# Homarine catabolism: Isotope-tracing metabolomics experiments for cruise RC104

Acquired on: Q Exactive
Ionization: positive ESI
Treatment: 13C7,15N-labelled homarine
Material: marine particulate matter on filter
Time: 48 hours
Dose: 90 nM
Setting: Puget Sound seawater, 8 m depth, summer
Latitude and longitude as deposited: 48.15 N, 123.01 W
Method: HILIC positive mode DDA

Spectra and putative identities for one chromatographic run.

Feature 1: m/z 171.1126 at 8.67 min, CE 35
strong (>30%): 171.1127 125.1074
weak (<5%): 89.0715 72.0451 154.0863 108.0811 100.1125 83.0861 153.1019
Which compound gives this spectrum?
Ion C8H15N2O2+, likely [M+H]+ of C8H14N2O2; structure open. Class: Carboxylic acids and derivatives.
Peak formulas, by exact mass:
  72.0451 C3H6NO+ (loss of C5H9NO)
  89.0715 C3H9N2O+ (loss of C5H6O)
  125.1074 C7H13N2+ (loss of CH2O2)
  171.1127 C8H15N2O2+ precursor

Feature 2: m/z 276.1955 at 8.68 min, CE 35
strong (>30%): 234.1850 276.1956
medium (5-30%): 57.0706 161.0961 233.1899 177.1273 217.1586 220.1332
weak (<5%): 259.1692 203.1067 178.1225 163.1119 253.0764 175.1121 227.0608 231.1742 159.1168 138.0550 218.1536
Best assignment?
Ion formula C17H26NO2+; adduct and structure open.
Peak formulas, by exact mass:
  57.0706 C4H9+
  161.0961 C11H13O+
  177.1273 C12H17O+ (loss of C5H9NO)
  217.1586 C15H21O+ (loss of C2H5NO)
  220.1332 C13H18NO2+ (loss of C4H8)
  233.1899 C16H25O+ (loss of HNCO)
  234.1850 C15H24NO+ (loss of C2H2O)
  259.1692 C17H23O2+ (loss of NH3)
  276.1956 C17H26NO2+ precursor
Candidates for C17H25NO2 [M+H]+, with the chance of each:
  CC(C)(C)c1cc(C2CC(=O)N2)cc(C(C)(C)C)c1O (in silico): 10%
  3-(3,5-ditert-butyl-2-hydroxyphenyl)prop-2-enamide, CC(C)(C)c1cc(C=CC(N)=O)c(O)c(C(C)(C)C)c1: 3%
  something else: 87%

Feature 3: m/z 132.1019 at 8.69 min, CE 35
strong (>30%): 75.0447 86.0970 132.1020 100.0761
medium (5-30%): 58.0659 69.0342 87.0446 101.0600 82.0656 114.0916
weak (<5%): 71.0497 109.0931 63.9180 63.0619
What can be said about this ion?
Ion formula C6H14NO2+; adduct and structure open.
Peak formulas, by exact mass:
  58.0659 C3H8N+ (loss of C3H6O2)
  69.0342 C4H5O+ (loss of C2H9NO)
  75.0447 C3H7O2+ (loss of C3H7N)
  82.0656 C5H8N+ (loss of CH6O2)
  86.0970 C5H12N+ (loss of CH2O2)
  87.0446 C4H7O2+ (loss of C2H7N)
  100.0761 C5H10NO+ (loss of CH4O)
  101.0600 C5H9O2+ (loss of CH5N)
  114.0916 C6H12NO+ (loss of H2O)
  132.1020 C6H14NO2+ precursor

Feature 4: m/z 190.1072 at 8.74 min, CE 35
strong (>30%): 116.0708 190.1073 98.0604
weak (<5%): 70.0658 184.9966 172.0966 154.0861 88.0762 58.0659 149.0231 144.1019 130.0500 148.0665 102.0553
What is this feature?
Ion formula C8H16NO4+; adduct and structure open. Class: Carboxylic acids and derivatives.
Peak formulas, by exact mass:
  70.0658 C4H8N+
  98.0604 C5H8NO+ (loss of C3H8O3)
  116.0708 C5H10NO2+ (loss of C3H6O2)
  190.1073 C8H16NO4+ precursor

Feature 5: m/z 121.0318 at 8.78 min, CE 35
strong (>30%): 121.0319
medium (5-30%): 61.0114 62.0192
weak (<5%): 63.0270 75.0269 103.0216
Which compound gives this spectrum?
Ion C4H9O2S+, likely [M+H]+ of C4H8O2S; structure open. Class: Carboxylic acids and derivatives.
Peak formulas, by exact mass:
  61.0114 C2H5S+ (loss of C2H4O2)
  63.0270 C2H7S+ (loss of C2H2O2)
  75.0269 C3H7S+ (loss of CH2O2)
  103.0216 C4H7OS+ (loss of H2O)
  121.0319 C4H9O2S+ precursor

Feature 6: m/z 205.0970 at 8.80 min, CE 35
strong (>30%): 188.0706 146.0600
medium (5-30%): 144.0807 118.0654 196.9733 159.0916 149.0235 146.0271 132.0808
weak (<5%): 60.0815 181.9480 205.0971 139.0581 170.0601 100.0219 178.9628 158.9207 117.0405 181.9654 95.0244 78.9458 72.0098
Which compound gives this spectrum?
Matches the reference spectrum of Tryptophan. Formula C11H12N2O2, ion [M+H]+, structure NC(Cc1c[nH]c2ccccc12)C(=O)O. Could also be O=C(O)CNCc1c[nH]c2ccccc12.
Peak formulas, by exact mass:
  118.0654 C8H8N+ (loss of C3H5NO2)
  132.0808 C9H10N+ (loss of C2H3NO2)
  144.0807 C10H10N+ (loss of CH3NO2)
  146.0600 C9H8NO+ (loss of C2H5NO)
  159.0916 C10H11N2+ (loss of CH2O2)
  170.0601 C11H8NO+ (loss of H2O + NH3)
  188.0706 C11H10NO2+ (loss of NH3)
  205.0971 C11H13N2O2+ precursor

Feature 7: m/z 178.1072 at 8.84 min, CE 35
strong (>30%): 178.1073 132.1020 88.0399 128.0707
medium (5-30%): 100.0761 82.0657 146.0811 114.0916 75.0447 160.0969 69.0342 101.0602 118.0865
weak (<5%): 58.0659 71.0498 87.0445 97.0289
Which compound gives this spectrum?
Ion C7H16NO4+, likely [M+H]+ of C7H15NO4; structure open. Class: Carboxylic acids and derivatives.
Peak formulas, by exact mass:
  58.0659 C3H8N+
  69.0342 C4H5O+
  75.0447 C3H7O2+
  82.0657 C5H8N+ (loss of C2H8O4)
  88.0399 C3H6NO2+ (loss of C4H10O2)
  100.0761 C5H10NO+ (loss of C2H6O3)
  101.0602 C5H9O2+ (loss of C2H7NO2)
  114.0916 C6H12NO+ (loss of CH2O2 + H2O)
  118.0865 C5H12NO2+ (loss of C2H4O2)
  128.0707 C6H10NO2+ (loss of CH6O2)
  132.1020 C6H14NO2+ (loss of CH2O2)
  146.0811 C6H12NO3+ (loss of CH4O)
  160.0969 C7H14NO3+ (loss of H2O)
  178.1073 C7H16NO4+ precursor

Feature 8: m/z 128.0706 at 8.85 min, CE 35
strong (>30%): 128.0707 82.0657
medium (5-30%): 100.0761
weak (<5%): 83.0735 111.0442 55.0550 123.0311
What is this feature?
Ion formula C6H10NO2+; adduct and structure open.
Peak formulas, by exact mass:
  82.0657 C5H8N+ (loss of CH2O2)
  100.0761 C5H10NO+ (loss of CO)
  128.0707 C6H10NO2+ precursor

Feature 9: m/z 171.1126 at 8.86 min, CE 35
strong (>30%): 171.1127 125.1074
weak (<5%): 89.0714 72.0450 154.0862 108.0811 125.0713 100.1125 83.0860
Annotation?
Ion C8H15N2O2+, likely [M+H]+ of C8H14N2O2; structure open. Class: Carboxylic acids and derivatives.
Peak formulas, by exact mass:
  72.0450 C3H6NO+ (loss of C5H9NO)
  89.0714 C3H9N2O+ (loss of C5H6O)
  125.1074 C7H13N2+ (loss of CH2O2)
  154.0862 C8H12NO2+ (loss of NH3)
  171.1127 C8H15N2O2+ precursor

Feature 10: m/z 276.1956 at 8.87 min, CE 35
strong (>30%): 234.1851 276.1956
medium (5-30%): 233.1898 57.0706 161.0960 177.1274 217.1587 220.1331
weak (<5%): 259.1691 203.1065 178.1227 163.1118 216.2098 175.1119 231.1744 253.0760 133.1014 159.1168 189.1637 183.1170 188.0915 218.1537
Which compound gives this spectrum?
Ion formula C17H26NO2+; adduct and structure open.
Peak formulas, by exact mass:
  57.0706 C4H9+
  161.0960 C11H13O+
  177.1274 C12H17O+ (loss of C5H9NO)
  203.1065 C13H15O2+ (loss of C4H11N)
  217.1587 C15H21O+ (loss of C2H5NO)
  220.1331 C13H18NO2+ (loss of C4H8)
  233.1898 C16H25O+ (loss of HNCO)
  234.1851 C15H24NO+ (loss of C2H2O)
  259.1691 C17H23O2+ (loss of NH3)
  276.1956 C17H26NO2+ precursor
Candidates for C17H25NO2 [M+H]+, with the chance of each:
  CC(C)(C)c1cc(C2CC(=O)N2)cc(C(C)(C)C)c1O (in silico): 10%
  3-(3,5-ditert-butyl-2-hydroxyphenyl)prop-2-enamide, CC(C)(C)c1cc(C=CC(N)=O)c(O)c(C(C)(C)C)c1: 3%
  something else: 87%

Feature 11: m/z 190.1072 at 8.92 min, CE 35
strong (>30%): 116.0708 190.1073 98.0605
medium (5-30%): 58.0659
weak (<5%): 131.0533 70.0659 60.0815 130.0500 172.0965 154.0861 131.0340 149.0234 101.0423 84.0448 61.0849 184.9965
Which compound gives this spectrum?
Ion formula C8H16NO4+; adduct and structure open.
Peak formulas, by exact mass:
  58.0659 C3H8N+
  70.0659 C4H8N+
  98.0605 C5H8NO+ (loss of C3H8O3)
  116.0708 C5H10NO2+ (loss of C3H6O2)
  190.1073 C8H16NO4+ precursor

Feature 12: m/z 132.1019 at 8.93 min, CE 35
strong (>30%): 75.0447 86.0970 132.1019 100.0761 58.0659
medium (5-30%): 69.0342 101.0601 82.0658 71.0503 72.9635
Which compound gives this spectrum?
Ion C6H14NO2+, likely [M+H]+ of C6H13NO2; structure open.
Peak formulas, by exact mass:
  58.0659 C3H8N+ (loss of C3H6O2)
  69.0342 C4H5O+ (loss of C2H9NO)
  71.0503 C4H7O+ (loss of C2H7NO)
  75.0447 C3H7O2+ (loss of C3H7N)
  82.0658 C5H8N+ (loss of CH6O2)
  86.0970 C5H12N+ (loss of CH2O2)
  100.0761 C5H10NO+ (loss of CH4O)
  101.0601 C5H9O2+ (loss of CH5N)
  132.1019 C6H14NO2+ precursor

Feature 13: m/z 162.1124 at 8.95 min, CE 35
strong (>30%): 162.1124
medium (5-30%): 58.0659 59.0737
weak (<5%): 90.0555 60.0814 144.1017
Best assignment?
Ion formula C7H16NO3+; adduct and structure open.
Peak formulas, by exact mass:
  58.0659 C3H8N+
  60.0814 C3H10N+
  90.0555 C3H8NO2+ (loss of C4H8O)
  144.1017 C7H14NO2+ (loss of H2O)
  162.1124 C7H16NO3+ precursor

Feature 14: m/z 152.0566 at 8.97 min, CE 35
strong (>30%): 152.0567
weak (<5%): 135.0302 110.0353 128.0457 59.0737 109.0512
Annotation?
Ion formula C5H6N5O+; adduct and structure open.
Peak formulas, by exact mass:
  109.0512 C4H5N4+ (loss of HNCO)
  110.0353 C4H4N3O+ (loss of CH2N2)
  135.0302 C5H3N4O+ (loss of NH3)
  152.0567 C5H6N5O+ precursor

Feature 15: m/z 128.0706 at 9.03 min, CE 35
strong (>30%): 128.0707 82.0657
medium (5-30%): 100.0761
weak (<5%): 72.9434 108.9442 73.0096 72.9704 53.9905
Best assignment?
Ion formula C6H10NO2+; adduct and structure open. Class: Carboxylic acids and derivatives.
Peak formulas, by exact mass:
  82.0657 C5H8N+ (loss of CH2O2)
  100.0761 C5H10NO+ (loss of CO)
  128.0707 C6H10NO2+ precursor
Candidates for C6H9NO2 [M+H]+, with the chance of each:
  3,5-dimethyl-2,3-dihydro-1,4-oxazin-6-one, CC1=NC(C)COC1=O: 11%
  2-azabicyclo[3.1.0]hexan-1-yl formate, O=COC12CC1CCN2: 4%
  something else: 85%

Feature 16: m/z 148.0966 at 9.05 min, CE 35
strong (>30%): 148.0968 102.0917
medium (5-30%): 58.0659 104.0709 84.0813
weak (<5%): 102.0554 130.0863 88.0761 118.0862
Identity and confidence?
Ion formula C6H14NO3+; adduct and structure open. Class: Carboxylic acids and derivatives.
Peak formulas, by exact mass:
  58.0659 C3H8N+ (loss of C3H6O3)
  84.0813 C5H10N+ (loss of CH2O2 + H2O)
  88.0761 C4H10NO+ (loss of C2H4O2)
  102.0554 C4H8NO2+ (loss of C2H6O)
  102.0917 C5H12NO+ (loss of CH2O2)
  104.0709 C4H10NO2+ (loss of C2H4O)
  130.0863 C6H12NO2+ (loss of H2O)
  148.0968 C6H14NO3+ precursor

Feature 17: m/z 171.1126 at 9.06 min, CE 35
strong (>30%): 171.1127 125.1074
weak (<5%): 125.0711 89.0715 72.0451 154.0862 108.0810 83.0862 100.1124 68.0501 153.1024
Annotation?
Ion C8H15N2O2+, likely [M+H]+ of C8H14N2O2; structure open.
Peak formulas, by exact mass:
  72.0451 C3H6NO+ (loss of C5H9NO)
  89.0715 C3H9N2O+ (loss of C5H6O)
  125.0711 C6H9N2O+ (loss of C2H6O)
  125.1074 C7H13N2+ (loss of CH2O2)
  154.0862 C8H12NO2+ (loss of NH3)
  171.1127 C8H15N2O2+ precursor

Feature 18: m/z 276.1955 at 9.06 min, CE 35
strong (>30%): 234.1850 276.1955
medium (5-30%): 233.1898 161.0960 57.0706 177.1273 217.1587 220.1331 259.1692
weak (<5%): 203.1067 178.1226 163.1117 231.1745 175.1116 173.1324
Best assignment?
Ion formula C17H26NO2+; adduct and structure open.
Peak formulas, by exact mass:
  57.0706 C4H9+
  161.0960 C11H13O+
  177.1273 C12H17O+ (loss of C5H9NO)
  217.1587 C15H21O+ (loss of C2H5NO)
  220.1331 C13H18NO2+ (loss of C4H8)
  233.1898 C16H25O+ (loss of HNCO)
  234.1850 C15H24NO+ (loss of C2H2O)
  259.1692 C17H23O2+ (loss of NH3)
  276.1955 C17H26NO2+ precursor
Candidates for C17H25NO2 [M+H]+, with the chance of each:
  CC(C)(C)c1cc(C2CC(=O)N2)cc(C(C)(C)C)c1O (in silico): 10%
  3-(3,5-ditert-butyl-2-hydroxyphenyl)prop-2-enamide, CC(C)(C)c1cc(C=CC(N)=O)c(O)c(C(C)(C)C)c1: 3%
  something else: 87%

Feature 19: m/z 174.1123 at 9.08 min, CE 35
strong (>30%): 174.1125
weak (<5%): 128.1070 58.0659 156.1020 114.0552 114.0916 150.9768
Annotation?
Ion formula C8H16NO3+; adduct and structure open.
Peak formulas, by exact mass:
  58.0659 C3H8N+
  114.0552 C5H8NO2+ (loss of C3H8O)
  114.0916 C6H12NO+ (loss of C2H4O2)
  128.1070 C7H14NO+ (loss of CH2O2)
  156.1020 C8H14NO2+ (loss of H2O)
  174.1125 C8H16NO3+ precursor

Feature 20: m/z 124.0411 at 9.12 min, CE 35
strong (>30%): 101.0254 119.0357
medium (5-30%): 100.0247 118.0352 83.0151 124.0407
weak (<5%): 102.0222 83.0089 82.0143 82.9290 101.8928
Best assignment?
Unassigned.

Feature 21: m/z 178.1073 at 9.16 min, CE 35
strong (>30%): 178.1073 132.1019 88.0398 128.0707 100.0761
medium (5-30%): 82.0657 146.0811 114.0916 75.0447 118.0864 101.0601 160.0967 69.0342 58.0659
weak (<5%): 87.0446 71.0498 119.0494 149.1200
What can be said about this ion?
Ion C7H16NO4+, likely [M+H]+ of C7H15NO4; structure open. Class: Carboxylic acids and derivatives.
Peak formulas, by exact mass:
  58.0659 C3H8N+
  69.0342 C4H5O+
  75.0447 C3H7O2+
  82.0657 C5H8N+ (loss of C2H8O4)
  88.0398 C3H6NO2+ (loss of C4H10O2)
  100.0761 C5H10NO+ (loss of C2H6O3)
  101.0601 C5H9O2+ (loss of C2H7NO2)
  114.0916 C6H12NO+ (loss of CH2O2 + H2O)
  118.0864 C5H12NO2+ (loss of C2H4O2)
  128.0707 C6H10NO2+ (loss of CH6O2)
  132.1019 C6H14NO2+ (loss of CH2O2)
  146.0811 C6H12NO3+ (loss of CH4O)
  160.0967 C7H14NO3+ (loss of H2O)
  178.1073 C7H16NO4+ precursor

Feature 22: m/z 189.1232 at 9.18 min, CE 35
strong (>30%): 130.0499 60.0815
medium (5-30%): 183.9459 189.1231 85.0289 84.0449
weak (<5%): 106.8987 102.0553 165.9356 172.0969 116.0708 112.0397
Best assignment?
Ion formula C8H17N2O3+; adduct and structure open.
Peak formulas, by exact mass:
  60.0815 C3H10N+
  84.0449 C4H6NO+
  85.0289 C4H5O2+
  102.0553 C4H8NO2+ (loss of C4H9NO)
  130.0499 C5H8NO3+ (loss of C3H9N)
  189.1231 C8H17N2O3+ precursor
Candidates, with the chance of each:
  DIBOA tetrahexose, C[N+](C)(C)C(CCC(N)=O)C(=O)[O-] as [M]+: 30%
  C[N+](C)(C)CC(CC(N)=O)C(=O)O as [M]+ (in silico): 4%
  something else: 66%

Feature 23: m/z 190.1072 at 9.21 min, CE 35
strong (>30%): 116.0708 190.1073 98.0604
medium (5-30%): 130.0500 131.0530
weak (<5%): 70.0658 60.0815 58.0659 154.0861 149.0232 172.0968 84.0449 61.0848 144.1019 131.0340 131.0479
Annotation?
Ion formula C8H16NO4+; adduct and structure open.
Peak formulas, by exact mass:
  58.0659 C3H8N+
  60.0815 C3H10N+
  70.0658 C4H8N+
  98.0604 C5H8NO+ (loss of C3H8O3)
  116.0708 C5H10NO2+ (loss of C3H6O2)
  130.0500 C5H8NO3+ (loss of C3H8O)
  190.1073 C8H16NO4+ precursor

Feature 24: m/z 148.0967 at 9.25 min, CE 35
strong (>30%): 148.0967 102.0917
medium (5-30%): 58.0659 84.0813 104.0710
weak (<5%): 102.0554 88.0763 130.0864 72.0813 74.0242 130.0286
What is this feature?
Ion formula C6H14NO3+; adduct and structure open. Class: Carboxylic acids and derivatives.
Peak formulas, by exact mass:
  58.0659 C3H8N+ (loss of C3H6O3)
  84.0813 C5H10N+ (loss of CH2O2 + H2O)
  88.0763 C4H10NO+ (loss of C2H4O2)
  102.0554 C4H8NO2+ (loss of C2H6O)
  102.0917 C5H12NO+ (loss of CH2O2)
  104.0710 C4H10NO2+ (loss of C2H4O)
  130.0864 C6H12NO2+ (loss of H2O)
  148.0967 C6H14NO3+ precursor

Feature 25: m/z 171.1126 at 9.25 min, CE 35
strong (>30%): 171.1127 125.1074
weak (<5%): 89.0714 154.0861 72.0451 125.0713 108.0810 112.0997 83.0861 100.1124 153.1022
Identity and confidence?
Ion C8H15N2O2+, likely [M+H]+ of C8H14N2O2; structure open. Class: Carboxylic acids and derivatives.
Peak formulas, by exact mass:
  72.0451 C3H6NO+ (loss of C5H9NO)
  89.0714 C3H9N2O+ (loss of C5H6O)
  125.1074 C7H13N2+ (loss of CH2O2)
  154.0861 C8H12NO2+ (loss of NH3)
  171.1127 C8H15N2O2+ precursor
